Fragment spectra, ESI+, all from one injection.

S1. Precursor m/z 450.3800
55.055(104) = C4H7+
57.034(447) = C3H5O+
57.070(184) = C4H9+
67.055(255) = C5H7+
69.070(291) = C5H9+
71.086(161) = C5H11+
75.044(716) = C3H7O2+
81.070(716) = C6H9+
83.086(581) = C6H11+
93.055(95) = C3H9O3+
95.086(999) = C7H11+
97.101(982) = C7H13+
109.101(604) = C8H13+
110.081(219)
111.117(490) = C8H15+
123.117(294) = C9H15+
125.133(167) = C9H17+
137.133(228) = C10H17+
151.076(201) = C9H11O2+
151.148(98) = C11H19+
249.258(264)
267.268(259)
Call: Likely formula C24H48O6 ([M+NH4]+, ion C24H52NO6+). Likely class: Fatty Acyls. Confidence 0.96. Retention 5.9 min.

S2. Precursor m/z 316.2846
55.055(116) = C4H7+
57.070(450) = C4H9+
67.055(265) = C5H7+
69.070(309) = C5H9+
71.086(491) = C5H11+
81.070(534) = C6H9+
83.086(458) = C6H11+
95.086(302) = C7H11+
97.101(406) = C7H13+
107.086(197) = C8H11+
109.101(290) = C8H13+
111.117(275) = C8H15+
123.117(353) = C9H15+
133.102(149) = C10H13+
141.128(440) = C9H17O+
147.117(112) = C11H15+
245.226(271) = C18H29+ loss of H9NO3
253.253(135) = C17H33O+ loss of CH5NO2
263.237(285) = C18H31O+ loss of 2 H2O + NH3
281.248(186) = C18H33O2+ loss of H2O + NH3
299.258(999) = C18H35O3+ loss of NH3
300.262(262)
Call: Ion formula C18H38NO3+; adduct and structure open. Likely class: Fatty Acyls. Confidence 1.00. Retention 6.1 min.

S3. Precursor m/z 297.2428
57.070(175) = C4H9+
62.060(323)
67.055(529) = C5H7+
69.070(280) = C5H9+
71.086(412) = C5H11+
81.070(849) = C6H9+
83.086(421) = C6H11+
93.070(252) = C7H9+
95.086(999) = C7H11+
97.101(238) = C7H13+
99.081(238) = C6H11O+
107.086(245) = C8H11+
109.101(634) = C8H13+
121.101(201) = C9H13+
123.117(318) = C9H15+
147.117(264) = C11H15+
149.133(170) = C11H17+
261.222(310) = C18H29O+ loss of 2 H2O
278.248(364)
279.232(818) = C18H31O2+ loss of H2O
279.251(232)
280.235(173)
Call: Ion formula C18H33O3+; adduct and structure open. Confidence 1.00. Retention 5.7 min.

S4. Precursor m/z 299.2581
55.055(223) = C4H7+
57.070(932) = C4H9+
67.055(379) = C5H7+
69.070(534) = C5H9+
71.086(999) = C5H11+
81.070(866) = C6H9+
83.086(607) = C6H11+
95.086(519) = C7H11+
97.101(562) = C7H13+
107.086(246) = C8H11+
109.101(355) = C8H13+
111.117(302) = C8H15+
119.086(147) = C9H11+
121.101(144) = C9H13+
123.117(452) = C9H15+
133.101(207) = C10H13+
141.128(627) = C9H17O+
147.117(159) = C11H15+
245.227(256) = C18H29+ loss of 3 H2O
253.253(157) = C17H33O+ loss of CH2O2
263.237(178) = C18H31O+ loss of 2 H2O
299.258(242) = C18H35O3+ (precursor)
Call: Ion formula C18H35O3+; adduct and structure open. Likely class: Fatty Acyls. Confidence 1.00. Retention 6.1 min.

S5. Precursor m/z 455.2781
57.070(50) = C4H9+
69.070(59) = C5H9+
71.086(33)
81.070(60) = C6H9+
83.086(70) = C6H11+
95.086(68) = C7H11+
97.101(78) = C7H13+
98.984(395) = H4O4P+
109.101(52) = C8H13+
115.037(29)
133.101(24)
135.118(25)
155.011(999) = C3H8O5P+
165.091(57) = C10H13O2+
173.021(137) = C3H10O6P+
183.042(31)
229.048(93) = C6H14O7P+
285.242(25)
292.786(26)
302.796(31)
315.191(28)
358.123(26)
Call: Likely formula C21H43O8P ([M+H]+, ion C21H44O8P+). Likely class: Glycerophospholipids. Confidence 0.95. Retention 5.7 min.

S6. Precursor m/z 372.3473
55.055(244) = C4H7+
57.070(475) = C4H9+
67.055(244) = C5H7+
69.070(843) = C5H9+
71.086(375) = C5H11+
81.070(779) = C6H9+
83.086(943) = C6H11+
95.086(733) = C7H11+
97.101(999) = C7H13+
109.101(366) = C8H13+
111.117(665) = C8H15+
119.086(217)
121.102(281) = C9H13+
123.117(263) = C9H15+
125.133(207) = C9H17+
135.117(236) = C10H15+
147.117(204)
149.133(242) = C11H17+
175.148(178)
301.289(182)
319.299(279)
354.337(210)
Call: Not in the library, but it fragments like FA 22:1 amide offset by +34.0055 = +H2O2. Likely C22H45NO3, observed as [M+H]+. The formula is firmer than the structure. Retention 5.6 min.

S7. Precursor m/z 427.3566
81.070(113) = C6H9+
89.060(41)
95.086(179) = C7H11+
107.086(48) = C8H11+
109.101(145) = C8H13+
121.101(87) = C9H13+
123.117(57) = C9H15+
133.102(46) = C10H13+
135.117(40)
147.117(54) = C11H15+
149.096(44) = C10H13O+
149.133(62) = C11H17+
151.076(90) = C9H11O2+
161.132(39)
165.091(999) = C10H13O2+
166.095(91)
177.164(107) = C13H21+
189.164(45) = C14H21+
191.107(42) = C12H15O2+
205.123(143) = C13H17O2+
361.212(39)
427.357(54) = C29H47O2+ (precursor)
Call: Ion formula probably C29H47O2+. Likely class: Prenol lipids. Confidence 0.75. Retention 6.0 min.

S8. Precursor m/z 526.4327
57.070(21)
87.044(26)
89.060(999)
90.063(43)
133.086(638)
134.090(57)
177.112(112)
239.149(22)
283.176(23)
327.202(253) = C14H31O8+
328.205(38)
Call: Likely formula C27H56O8 ([M+NH4]+, ion C27H60NO8+). Likely class: Organooxygen compounds. Confidence 0.99. Retention 6.2 min.
Ranked candidates for C27H56O8 [M+NH4]+: 0.19 CCCCCCCCCCCCCOCCOCCOCCOCCOCCOCCOCCO; 0.10 CCCCCCCCCCCC(C)OCCOCCOCCOCCOCCOCCOCCO (in silico); 0.71 none of these

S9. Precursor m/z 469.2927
57.034(39)
57.070(87) = C4H9+
69.070(62) = C5H9+
71.086(79) = C5H11+
81.070(26)
83.086(64) = C6H11+
85.101(41) = C6H13+
89.060(238) = C4H9O2+
95.086(24)
97.101(56) = C7H13+
98.984(384) = H4O4P+
111.117(32)
123.117(24)
133.086(137) = C6H13O3+
155.011(999) = C3H8O5P+
156.014(31)
173.021(140) = C3H10O6P+
177.113(45) = C8H17O4+
229.047(101) = C6H14O7P+
283.175(62)
345.238(28)
Call: Lipid LPG O-16:1 (C22H45O8P, [M+H]+); chains and positions are not fixed. Confidence 0.90. Retention 6.1 min.

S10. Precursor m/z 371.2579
67.055(42) = C5H7+
69.070(42) = C5H9+
73.047(42)
81.070(277) = C6H9+
83.086(44) = C6H11+
91.057(103)
93.070(38) = C7H9+
95.086(130) = C7H11+
97.101(49) = C7H13+
107.049(49) = C7H7O+
107.086(45) = C8H11+
109.101(60) = C8H13+
121.101(43) = C9H13+
123.117(41) = C9H15+
133.102(35) = C10H13+
135.117(41) = C10H15+
149.133(31) = C11H17+
175.148(35) = C13H19+
235.169(51) = C15H23O2+
285.010(44)
335.294(52)
371.258(999) = C24H35O3+ (precursor)
Call: Ion formula C24H35O3+; adduct and structure open. Likely class: Steroids and steroid derivatives. Confidence 1.00. Retention 5.8 min.
Ranked candidates for C24H34O3 [M+H]+: 0.11 CC(CCC(=O)O)C1CCC2C3C(=O)C=C4C=CCCC4(C)C3CCC12C (in silico); 0.10 CC12CCC(O)CC1=CC(=O)C1C2CCC2(C)C1CC(O)C2C1=CCCC1; 0.06 CC(CCC(=O)O)C1CCC2C3=CC=C4CC(=O)CCC4(C)C3CCC21C; 0.73 none of these

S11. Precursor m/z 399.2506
55.055(377) = C4H7+
57.070(800) = C4H9+ from *CCCC
58.074(45)
59.050(77) = C3H7O+
81.070(31)
83.086(360) = C6H11+
95.086(33)
98.984(155) = H4O4P+
101.096(345) = C6H13O+ from *CCOCCCC
109.102(38)
125.000(60) = C2H6O4P+
137.060(40) = C8H9O2+
143.011(197) = C2H8O5P+
149.096(55) = C10H13O+
199.074(999) = C6H16O5P+
200.077(57)
243.100(23)
264.269(24)
271.154(38)
299.162(359) = C12H28O6P+ from *OP(=O)(OCCOCCCC)OCCOCCCC
300.165(62)
399.251(50) = C18H40O7P+ (precursor)
Call: C18H39O7P, seen as [M+H]+; assigned to Tri(butoxyethyl)phosphate, CCCCOCCOP(=O)(OCCOCCCC)OCCOCCCC. Likely class: Organic phosphoric acids and derivatives. Confidence 0.96. Retention 5.6 min.
Ranked candidates for C18H39O7P [M+H]+: 0.96 Tri(butoxyethyl)phosphate, CCCCOCCOP(=O)(OCCOCCCC)OCCOCCCC; 0.04 none of these

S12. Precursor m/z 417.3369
57.070(48) = C4H9+
69.070(54) = C5H9+
81.070(72) = C6H9+
83.086(47) = C6H11+
89.060(40)
95.086(84) = C7H11+
97.101(36)
109.101(57) = C8H13+
123.117(60) = C9H15+
137.060(999) = C8H9O2+
138.063(69)
147.117(36)
163.076(77) = C10H11O2+
165.091(116) = C10H13O2+
177.091(154) = C11H13O2+
189.091(44) = C12H13O2+
203.107(52) = C13H15O2+
205.123(35)
207.102(105) = C12H15O3+
217.123(46) = C14H17O2+
273.222(64) = C19H29O+
417.336(180) = C27H45O3+ (precursor)
Call: Ion formula C27H45O3+; adduct and structure open. Confidence 0.99. Retention 5.9 min.

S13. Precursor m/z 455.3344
115.037(398) = C3H8NaO3+
116.040(15)
363.287(23) = C21H40NaO3+ loss of C3H8O3
455.335(999) = C24H48NaO6+ (precursor)
Call: Likely formula C24H48O6 ([M+Na]+, ion C24H48NaO6+). Likely class: Fatty Acyls. Confidence 1.00. Retention 5.9 min.

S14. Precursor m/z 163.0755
52.911(23)
57.070(23)
59.973(22)
81.070(60) = C6H9+ loss of C4H2O2
83.061(44)
89.060(28)
91.054(39)
93.070(42) = C7H9+ loss of C3H2O2
95.086(53)
100.024(106)
105.034(999) = C7H5O+ loss of C3H6O
106.037(70)
107.060(46)
107.086(53) = C8H11+ loss of C2O2
121.101(34)
124.087(42)
140.030(49)
143.145(27)
163.075(271) = C10H11O2+ (precursor)
Call: Ion formula C10H11O2+; adduct and structure open. Confidence 0.94. Retention 5.6 min.

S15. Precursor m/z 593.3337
180.102(619) = C10H14NO2+
181.105(68)
273.160(32)
301.155(999) = C17H21N2O3+
302.158(174)
305.186(31)
Call: Ion formula C33H45N4O6+; adduct and structure open. Likely class: Tetrapyrroles and derivatives. Confidence 1.00. Retention 5.7 min.

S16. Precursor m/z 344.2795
55.055(42) = C4H7+
57.070(60) = C4H9+
67.055(46) = C5H7+
69.070(118) = C5H9+
76.040(999) = C2H6NO2+
81.070(144) = C6H9+
83.086(115) = C6H11+
86.097(61) = C5H12N+
89.060(46)
91.888(43)
93.070(56) = C7H9+
95.086(142) = C7H11+
97.101(132) = C7H13+
109.102(87) = C8H13+
121.101(116) = C9H13+
135.044(43) = C8H7O2+
135.117(96) = C10H15+
149.133(44) = C11H17+
202.084(47)
233.227(59) = C17H29+
326.269(155) = C19H36NO3+ loss of H2O
327.271(48)
Call: Ion formula C19H38NO4+; adduct and structure open. Likely class: Carboxylic acids and derivatives. Confidence 1.00. Retention 5.8 min.

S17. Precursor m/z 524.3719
60.081(68) = C3H10N+
81.070(23)
83.086(23)
86.097(206) = C5H12N+
95.086(39)
97.065(31)
104.107(784) = C5H14NO+
105.111(41)
109.102(37)
120.081(84) = C8H10N+
125.000(70) = C2H6O4P+
166.086(79) = C9H12NO2+
184.074(999) = C5H15NO4P+
185.077(55)
328.208(21)
341.306(23)
479.311(80)
524.370(32) = C26H55NO7P+ (precursor)
Call: LPC 18:0, C26H54NO7P, [M+H]+; lysophosphatidylcholine by its class-specific fragments. The spectrum gives chain length, not branching or attachment site. Retention 5.8 min.

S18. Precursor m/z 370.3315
57.070(271) = C4H9+
67.055(351) = C5H7+
69.070(350) = C5H9+
71.086(171) = C5H11+
81.070(924) = C6H9+
83.086(422) = C6H11+
93.070(176) = C7H9+
95.086(999) = C7H11+
97.101(436) = C7H13+
107.086(275) = C8H11+
109.101(584) = C8H13+
111.117(160) = C8H15+
119.086(262) = C9H11+
121.101(322) = C9H13+
123.117(357) = C9H15+
135.117(269) = C10H15+
147.117(218) = C11H15+
175.148(201) = C13H19+
177.055(154)
319.298(139)
335.295(299) = C22H39O2+ loss of H2O + NH3
336.299(150)
Call: Likely formula C22H43NO3 ([M+H]+, ion C22H44NO3+). Confidence 0.79. Retention 5.7 min.

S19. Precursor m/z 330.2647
55.055(62) = C4H7+
57.070(87) = C4H9+
69.070(108) = C5H9+
71.086(57) = C5H11+
76.040(999) = C2H6NO2+
81.070(101) = C6H9+
83.086(123) = C6H11+
93.070(60) = C7H9+
95.086(95) = C7H11+
97.065(38) = C6H9O+
97.101(117) = C7H13+
107.086(90) = C8H11+
109.101(83) = C8H13+
111.117(46) = C8H15+
121.101(108) = C9H13+
123.117(48) = C9H15+
135.117(106) = C10H15+
149.133(47) = C11H17+
219.211(76) = C16H27+
237.222(55) = C16H29O+ loss of C2H7NO3
312.253(223) = C18H34NO3+ loss of H2O
313.257(38)
Call: 3-hydroxyhexadecanoyl glycine, C18H35NO4, [M+H]+, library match (level 2). SMILES CCCCCCCCCCCCCC(O)CC(=O)NCC(=O)O Branching and double-bond position are not determined by this spectrum. (Carboxylic acids and derivatives). Retention 5.5 min.

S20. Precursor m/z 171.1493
55.018(81) = C3H3O+
55.055(83) = C4H7+
67.055(99) = C5H7+
69.070(88) = C5H9+
72.045(288) = C3H6NO+ loss of C6H13N
72.081(92) = C4H10N+ loss of C5H9NO
83.086(141) = C6H11+ loss of C3H8N2O
86.097(108) = C5H12N+ loss of C4H7NO
88.953(322)
89.071(521) = C3H9N2O+ loss of C6H10
93.070(87) = C7H9+ loss of C2H10N2O
95.085(77) = C7H11+ loss of C2H8N2O
100.112(999) = C6H14N+ loss of C3H5NO
107.086(95) = C8H11+ loss of CH8N2O
109.101(112) = C8H13+ loss of CH6N2O
111.081(111) = C7H11O+ loss of C2H8N2
128.144(119) = C8H18N+ loss of HNCO
137.096(183)
142.147(126)
150.014(128)
154.123(424) = C9H16NO+ loss of NH3
171.149(772) = C9H19N2O+ (precursor)
Call: Likely formula C9H18N2O ([M+H]+, ion C9H19N2O+). Confidence 0.83. Retention 5.7 min.

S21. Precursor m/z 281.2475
55.055(197) = C4H7+
57.070(999) = C4H9+
67.055(392) = C5H7+
69.070(560) = C5H9+
71.086(896) = C5H11+
79.054(145) = C6H7+
81.070(846) = C6H9+
83.086(427) = C6H11+
91.054(106) = C7H7+
95.086(506) = C7H11+
97.101(380) = C7H13+
107.086(202) = C8H11+
109.101(309) = C8H13+
111.117(127) = C8H15+
119.086(116) = C9H11+
121.101(125) = C9H13+
123.117(375) = C9H15+
133.101(179) = C10H13+
135.117(102) = C10H15+
141.128(282) = C9H17O+
147.117(125) = C11H15+
245.226(135) = C18H29+ loss of 2 H2O
Call: Ion formula C18H33O2+; adduct and structure open. Likely class: Fatty Acyls. Confidence 1.00. Retention 6.1 min.

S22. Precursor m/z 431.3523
69.070(107) = C5H9+
72.081(375)
81.070(94) = C6H9+
90.977(249)
91.889(74)
95.086(103) = C7H11+
97.101(64) = C7H13+
107.086(75) = C8H11+
109.102(65) = C8H13+
117.070(103) = C9H9+
119.086(565) = C9H11+
135.081(157) = C9H11O+
151.076(999) = C9H11O2+
152.079(159)
152.107(241)
158.964(107)
177.092(70) = C11H13O2+
191.107(462) = C12H15O2+
192.111(83)
205.123(141) = C13H17O2+
226.952(78)
273.222(154) = C19H29O+
Call: Ion formula C28H47O3+; adduct and structure open. Confidence 0.96. Retention 6.0 min.

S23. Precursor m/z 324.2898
57.070(58) = C4H9+
62.060(999) = C2H8NO+
67.055(83) = C5H7+
69.070(62) = C5H9+
71.086(54) = C5H11+
81.070(119) = C6H9+
83.086(56) = C6H11+
85.101(34)
93.070(43) = C7H9+
95.086(106) = C7H11+
97.101(49) = C7H13+
107.086(41) = C8H11+
109.101(68) = C8H13+
121.101(54) = C9H13+
135.117(38)
149.133(39)
163.148(33)
247.242(49) = C18H31+ loss of C2H7NO2
265.253(49) = C18H33O+ loss of C2H5NO
306.279(33)
307.263(41) = C20H35O2+ loss of NH3
324.290(101) = C20H38NO2+ (precursor)
Call: Lipid NAE 18:2 (C20H37NO2, [M+H]+); chains and positions are not fixed. Confidence 0.96. Retention 5.9 min.

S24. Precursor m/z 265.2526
55.055(251) = C4H7+
57.070(215) = C4H9+
67.055(244) = C5H7+
69.070(542) = C5H9+
71.086(183) = C5H11+
81.070(554) = C6H9+
83.086(602) = C6H11+
91.888(153)
93.070(144) = C7H9+
95.086(585) = C7H11+
97.101(573) = C7H13+
98.984(233)
107.086(216) = C8H11+
109.101(536) = C8H13+
111.117(275) = C8H15+
121.102(369) = C9H13+
135.117(375) = C10H15+
137.133(182) = C10H17+
149.133(256) = C11H17+
247.242(550) = C18H31+ loss of H2O
248.245(158)
265.253(999) = C18H33O+ (precursor)
Call: Ion formula C18H33O+; adduct and structure open. Likely class: Fatty Acyls. Confidence 1.00. Retention 5.9 min.

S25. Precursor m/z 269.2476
57.070(134) = C4H9+
67.055(132) = C5H7+
69.070(855) = C5H9+
81.070(301) = C6H9+
83.086(374) = C6H11+
85.065(130) = C5H9O+
95.086(486) = C7H11+
97.101(277) = C7H13+
107.086(213) = C8H11+
109.101(999) = C8H13+
111.117(195) = C8H15+
121.101(281) = C9H13+
123.117(768) = C9H15+
127.112(205) = C8H15O+
135.117(215) = C10H15+
137.133(469) = C10H17+
149.133(227)
151.148(140) = C11H19+
163.148(151)
191.180(152) = C14H23+ loss of C3H10O2
233.227(160) = C17H29+ loss of 2 H2O
269.248(145) = C17H33O2+ (precursor)
Call: Likely formula C17H32O2 ([M+H]+, ion C17H33O2+). Confidence 0.86. Retention 5.7 min.
Ranked candidates for C17H32O2 [M+H]+: 0.16 CC(O)CC1C(C)(O)CCC2C(C)(C)CCCC21C; 0.84 none of these

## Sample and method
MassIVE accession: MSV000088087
